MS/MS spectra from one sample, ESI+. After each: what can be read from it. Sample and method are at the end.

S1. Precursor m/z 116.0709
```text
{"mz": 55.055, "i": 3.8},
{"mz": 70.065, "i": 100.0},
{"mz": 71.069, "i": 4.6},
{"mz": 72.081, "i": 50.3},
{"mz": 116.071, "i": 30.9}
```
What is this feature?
Likely formula C5H9NO2 ([M+H]+, ion C5H10NO2+). Likely class: Carboxylic acids and derivatives. Retention 16 s.
Possible structures for C5H9NO2 [M+H]+ (probability): Proline, O=C(O)C1CCCN1 0.33; 2-imino-3-methylbutanoic acid, CC(C)C(=N)C(=O)O 0.04; 2-(prop-1-enylamino)acetic acid, CC=CNCC(=O)O 0.03; none of these 0.60
Peaks: 70.065 C4H8N+ (CH2O2 lost); 72.081 C4H10N+ (CO2 lost); 116.071 C5H10NO2+ (precursor)

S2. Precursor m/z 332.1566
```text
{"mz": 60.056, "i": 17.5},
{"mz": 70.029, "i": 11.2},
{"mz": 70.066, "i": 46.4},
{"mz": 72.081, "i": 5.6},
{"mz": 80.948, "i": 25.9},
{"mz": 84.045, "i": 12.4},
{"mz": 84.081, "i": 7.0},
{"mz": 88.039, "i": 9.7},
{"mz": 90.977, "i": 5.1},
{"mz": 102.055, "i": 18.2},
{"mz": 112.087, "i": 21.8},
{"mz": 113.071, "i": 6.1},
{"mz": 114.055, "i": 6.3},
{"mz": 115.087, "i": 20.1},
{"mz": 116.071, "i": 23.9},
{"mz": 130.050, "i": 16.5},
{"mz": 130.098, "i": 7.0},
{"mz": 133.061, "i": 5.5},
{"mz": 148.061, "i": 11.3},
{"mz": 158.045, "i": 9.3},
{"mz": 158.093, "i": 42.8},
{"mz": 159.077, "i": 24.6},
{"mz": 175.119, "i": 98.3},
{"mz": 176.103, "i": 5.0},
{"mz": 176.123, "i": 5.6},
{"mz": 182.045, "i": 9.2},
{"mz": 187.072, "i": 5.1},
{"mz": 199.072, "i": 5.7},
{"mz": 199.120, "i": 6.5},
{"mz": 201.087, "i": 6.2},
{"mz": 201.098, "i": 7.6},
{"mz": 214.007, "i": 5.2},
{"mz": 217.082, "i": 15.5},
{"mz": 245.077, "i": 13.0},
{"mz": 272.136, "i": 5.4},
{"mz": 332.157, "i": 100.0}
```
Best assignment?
Likely formula C12H21N5O6 ([M+H]+, ion C12H22N5O6+). Retention 18 s.
Peaks: 70.029 C3H4NO+; 70.066 C4H8N+; 72.081 C4H10N+; 84.045 C4H6NO+; 84.081 C5H10N+; 88.039 C3H6NO2+; 102.055 C4H8NO2+; 112.087 C5H10N3+; 113.071 C5H9N2O+; 114.055 C5H8NO2+; 115.087 C5H11N2O+; 116.071 C5H10NO2+; 130.050 C5H8NO3+; 130.098 C5H12N3O+; 133.061 C4H9N2O3+; 148.061 C5H10NO4+; 158.045 C6H8NO4+; 158.093 C6H12N3O2+; 159.077 C6H11N2O3+; 175.119 C6H15N4O2+; 176.103 C6H14N3O3+; 182.045 C8H8NO4+; 187.072 C7H11N2O4+; 199.072 C8H11N2O4+; 199.120 C8H15N4O2+; 201.087 C8H13N2O4+; 201.098 C7H13N4O3+; 217.082 C8H13N2O5+; 245.077 C9H13N2O6+ (C3H9N3 lost); 272.136 C10H18N5O4+ (C2H4O2 lost); 332.157 C12H22N5O6+ (precursor)

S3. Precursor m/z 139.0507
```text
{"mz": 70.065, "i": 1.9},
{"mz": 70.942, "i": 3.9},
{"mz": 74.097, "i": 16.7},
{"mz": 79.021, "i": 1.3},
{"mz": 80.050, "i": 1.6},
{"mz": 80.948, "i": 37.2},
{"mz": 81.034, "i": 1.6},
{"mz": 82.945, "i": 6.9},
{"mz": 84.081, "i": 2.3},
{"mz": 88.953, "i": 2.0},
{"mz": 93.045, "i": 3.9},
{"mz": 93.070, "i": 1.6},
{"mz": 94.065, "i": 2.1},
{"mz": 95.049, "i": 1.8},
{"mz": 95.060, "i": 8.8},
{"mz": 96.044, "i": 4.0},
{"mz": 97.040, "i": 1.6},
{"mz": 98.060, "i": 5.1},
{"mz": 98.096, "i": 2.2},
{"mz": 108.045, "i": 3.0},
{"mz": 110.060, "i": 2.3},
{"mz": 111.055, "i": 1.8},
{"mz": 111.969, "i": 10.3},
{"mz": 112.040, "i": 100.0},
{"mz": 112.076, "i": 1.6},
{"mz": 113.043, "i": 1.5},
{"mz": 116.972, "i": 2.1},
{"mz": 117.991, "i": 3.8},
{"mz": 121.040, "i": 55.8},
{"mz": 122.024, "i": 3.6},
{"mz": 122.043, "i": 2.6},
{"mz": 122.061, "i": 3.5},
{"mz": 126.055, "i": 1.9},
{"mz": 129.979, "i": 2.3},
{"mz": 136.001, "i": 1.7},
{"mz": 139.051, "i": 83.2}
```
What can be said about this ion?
Likely formula C6H6N2O2 ([M+H]+, ion C6H7N2O2+). Retention 19 s.
Possible structures for C6H6N2O2 [M+H]+ (probability): 2-aminonicotinic acid, Nc1ncccc1C(=O)O 0.09; Urocanic acid, O=C(O)C=Cc1cnc[nH]1 0.08; none of these 0.83
Peaks: 95.060 C5H7N2+ (CO2 lost); 96.044 C5H6NO+ (HNCO lost); 112.040 C5H6NO2+ (HCN lost); 121.040 C6H5N2O+ (H2O lost); 139.051 C6H7N2O2+ (precursor)

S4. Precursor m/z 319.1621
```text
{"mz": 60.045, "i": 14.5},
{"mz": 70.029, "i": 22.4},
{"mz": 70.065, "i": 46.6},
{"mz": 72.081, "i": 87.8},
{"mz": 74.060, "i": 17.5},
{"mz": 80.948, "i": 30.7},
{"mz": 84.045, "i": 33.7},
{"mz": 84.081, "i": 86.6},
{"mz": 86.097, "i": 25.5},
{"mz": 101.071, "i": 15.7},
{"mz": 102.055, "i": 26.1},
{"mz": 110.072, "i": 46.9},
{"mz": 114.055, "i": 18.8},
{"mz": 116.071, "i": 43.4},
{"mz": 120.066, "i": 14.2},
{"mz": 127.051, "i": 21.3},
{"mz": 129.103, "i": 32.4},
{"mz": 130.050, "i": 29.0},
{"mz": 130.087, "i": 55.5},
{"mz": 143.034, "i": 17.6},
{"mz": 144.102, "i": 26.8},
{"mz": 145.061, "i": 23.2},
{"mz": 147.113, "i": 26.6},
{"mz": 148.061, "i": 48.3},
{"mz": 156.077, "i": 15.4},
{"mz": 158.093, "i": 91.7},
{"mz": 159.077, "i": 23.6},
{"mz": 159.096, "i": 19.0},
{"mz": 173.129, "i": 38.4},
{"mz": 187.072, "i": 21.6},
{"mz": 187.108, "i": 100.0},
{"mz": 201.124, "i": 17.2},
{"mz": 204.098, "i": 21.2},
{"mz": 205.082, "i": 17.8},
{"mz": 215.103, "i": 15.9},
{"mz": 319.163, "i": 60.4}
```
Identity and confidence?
Likely formula C12H22N4O6 ([M+H]+, ion C12H23N4O6+). Retention 20 s.
Peaks: 60.045 C2H6NO+; 70.029 C3H4NO+; 70.065 C4H8N+; 72.081 C4H10N+; 74.060 C3H8NO+; 84.045 C4H6NO+; 84.081 C5H10N+; 86.097 C5H12N+; 101.071 C4H9N2O+; 102.055 C4H8NO2+; 110.072 C5H8N3+; 114.055 C5H8NO2+; 116.071 C5H10NO2+; 120.066 C4H10NO3+; 127.051 C5H7N2O2+; 129.103 C6H13N2O+; 130.050 C5H8NO3+; 130.087 C6H12NO2+; 143.034 C6H7O4+; 144.102 C7H14NO2+; 145.061 C5H9N2O3+; 147.113 C6H15N2O2+; 148.061 C5H10NO4+; 156.077 C6H10N3O2+; 158.093 C6H12N3O2+; 159.077 C6H11N2O3+; 173.129 C8H17N2O2+; 187.072 C7H11N2O4+; 187.108 C8H15N2O3+; 201.124 C9H17N2O3+; 204.098 C7H14N3O4+; 205.082 C7H13N2O5+; 215.103 C9H15N2O4+; 319.163 C12H23N4O6+ (precursor)

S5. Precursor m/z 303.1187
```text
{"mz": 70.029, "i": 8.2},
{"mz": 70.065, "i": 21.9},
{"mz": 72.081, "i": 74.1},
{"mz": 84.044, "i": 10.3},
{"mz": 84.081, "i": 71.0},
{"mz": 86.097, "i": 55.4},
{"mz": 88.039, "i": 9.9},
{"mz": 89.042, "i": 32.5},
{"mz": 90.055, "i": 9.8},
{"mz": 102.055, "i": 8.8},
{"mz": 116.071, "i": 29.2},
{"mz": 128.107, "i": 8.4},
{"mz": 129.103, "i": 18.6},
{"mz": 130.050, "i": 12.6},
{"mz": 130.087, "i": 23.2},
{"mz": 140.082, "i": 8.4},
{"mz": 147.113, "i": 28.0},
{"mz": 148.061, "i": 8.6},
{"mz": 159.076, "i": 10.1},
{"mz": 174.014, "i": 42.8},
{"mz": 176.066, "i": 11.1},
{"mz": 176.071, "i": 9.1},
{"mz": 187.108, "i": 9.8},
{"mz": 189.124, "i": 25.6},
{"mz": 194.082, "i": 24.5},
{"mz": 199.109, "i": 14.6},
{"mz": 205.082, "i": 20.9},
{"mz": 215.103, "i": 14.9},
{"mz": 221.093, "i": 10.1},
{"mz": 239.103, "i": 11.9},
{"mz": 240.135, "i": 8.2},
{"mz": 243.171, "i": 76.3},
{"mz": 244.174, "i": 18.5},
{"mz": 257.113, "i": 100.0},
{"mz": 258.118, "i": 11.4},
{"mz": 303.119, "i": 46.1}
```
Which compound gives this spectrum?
Likely formula C12H18N2O7 ([M+H]+, ion C12H19N2O7+). Retention 20 s.
Peaks: 70.029 C3H4NO+; 70.065 C4H8N+; 72.081 C4H10N+; 84.044 C4H6NO+; 84.081 C5H10N+; 86.097 C5H12N+; 88.039 C3H6NO2+; 90.055 C3H8NO2+; 102.055 C4H8NO2+; 116.071 C5H10NO2+; 128.107 C7H14NO+; 129.103 C6H13N2O+; 130.050 C5H8NO3+; 130.087 C6H12NO2+; 147.113 C6H15N2O2+; 148.061 C5H10NO4+; 159.076 C6H11N2O3+; 176.071 C10H10NO2+; 187.108 C8H15N2O3+; 189.124 C8H17N2O3+; 194.082 C10H12NO3+; 199.109 C9H15N2O3+; 205.082 C7H13N2O5+ (C5H6O2 lost); 215.103 C9H15N2O4+ (C3H4O3 lost); 221.093 C11H13N2O3+ (CH6O4 lost); 239.103 C11H15N2O4+ (CH2O2 + H2O lost); 257.113 C11H17N2O5+ (CH2O2 lost); 303.119 C12H19N2O7+ (precursor)

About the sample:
Source: Mus musculus
Acquired on: Q Exactive
Treatment: mono-colonized with Bacteroides cellulosilyticus
Material: feces
Dataset: Mono-Colonized GF Reporter Mice
MassIVE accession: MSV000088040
